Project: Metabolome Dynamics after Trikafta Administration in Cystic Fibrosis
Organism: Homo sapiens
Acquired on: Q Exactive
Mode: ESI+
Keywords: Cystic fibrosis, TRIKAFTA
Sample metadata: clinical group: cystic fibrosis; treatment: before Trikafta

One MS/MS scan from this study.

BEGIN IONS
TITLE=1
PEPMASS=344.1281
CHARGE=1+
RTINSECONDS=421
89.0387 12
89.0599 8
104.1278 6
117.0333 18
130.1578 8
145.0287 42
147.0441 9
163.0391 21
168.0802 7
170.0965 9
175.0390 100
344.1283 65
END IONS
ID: Composition C22H18NO3+; not identified further. Estimated probability 1.00.
Fragment ions: 89.0387 C7H5+; 117.0333 C8H5O+; 145.0287 C9H5O2+; 147.0441 C9H7O2+; 163.0391 C9H7O3+; 168.0802 C12H10N+; 170.0965 C12H12N+; 175.0390 C10H7O3+; 344.1283 C22H18NO3+ (precursor)
